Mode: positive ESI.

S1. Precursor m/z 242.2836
43.0535 <999> <C3H7+>, 57.0693 <464> <C4H9+>, 81.0325 <353>, 57.9325 <245>, 43.0168 <222>, 57.9484 <31>, 81.0739 <29>, 81.0628 <21>
Annotation: The ion is C16H36N+. Likely class: Organonitrogen compounds. Estimated probability 0.99. It comes off at 2.4 min.

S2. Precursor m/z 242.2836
57.0700 <999> <C4H9+>, 41.0382 <987> <C3H5+>, 43.0531 <576> <C3H7+>, 43.0664 <346>, 56.9637 <332>, 118.9397 <319>, 41.0699 <48>
Annotation: The ion is C16H36N+. Likely class: Organonitrogen compounds. Estimated probability 1.00. It comes off at 2.1 min.

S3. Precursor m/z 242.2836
242.2844 <999> <C16H36N+ precursor>, 57.0698 <194> <C4H9+>, 71.0854 <103> <C5H11+>, 43.0539 <53> <C3H7+>, 114.9567 <50>, 160.9898 <45>, 126.9346 <37>, 197.0497 <31>, 85.1010 <23> <C6H13+>, 86.9188 <10>, 114.9772 <7>, 86.9284 <5>
Annotation: The ion is C16H36N+. Likely class: Organonitrogen compounds. Estimated probability 1.00. It comes off at 2.2 min.

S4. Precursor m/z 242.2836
242.2829 <999> <C16H36N+ precursor>, 71.0852 <382> <C5H11+>, 57.0704 <294> <C4H9+>, 72.0871 <33>
Annotation: The ion is C16H36N+. Likely class: Organonitrogen compounds. Estimated probability 1.00. It comes off at 2.4 min.

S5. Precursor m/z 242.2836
57.0692 <999> <C4H9+>, 73.9283 <753>, 43.0533 <722> <C3H7+>, 41.0376 <306> <C3H5+>, 167.0159 <127>, 109.0803 <56>, 56.8949 <54>
Annotation: The ion is C16H36N+. Likely class: Organonitrogen compounds. Estimated probability 1.00. It comes off at 2.1 min.

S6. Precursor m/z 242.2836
57.0688 <999> <C4H9+>, 43.0534 <336> <C3H7+>, 71.0853 <277> <C5H11+>, 85.1005 <153> <C6H13+>, 114.9585 <68>, 55.0169 <47>, 44.0474 <25>, 145.9646 <20>
Annotation: The ion is C16H36N+. Likely class: Organonitrogen compounds. Estimated probability 1.00. It comes off at 2.1 min.

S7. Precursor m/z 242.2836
57.0689 <999> <C4H9+>, 71.0849 <838> <C5H11+>, 43.0535 <811> <C3H7+>, 67.0533 <155>, 242.2822 <152> <C16H36N+ precursor>, 98.9592 <110>, 194.9312 <88>, 117.1588 <35>, 67.0694 <27>, 202.1351 <24>
Annotation: The ion is C16H36N+. Likely class: Organonitrogen compounds. Estimated probability 1.00. It comes off at 2.1 min.

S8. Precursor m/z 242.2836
57.0695 <999> <C4H9+ from *CCCC>, 41.0373 <367> <C3H5+>, 71.0853 <277> <C5H11+>, 43.0531 <207> <C3H7+>, 242.2870 <165>, 55.0522 <82>
Annotation: [M+H]+, C16H35N, CCCCC(CC)CNCC(CC)CCCC, bis(2-ethylhexyl)amine [level 2] Stereochemistry is not determined. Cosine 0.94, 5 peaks. It comes off at 2.4 min.

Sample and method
Source: Thapsia garganica
Preparation in this study: Tissues snap frozen, stored at -20C, extracted and analysed by LC-MS on an Agilent 6545 Q-TOF.
Dataset: Thapsia Chemical Defense
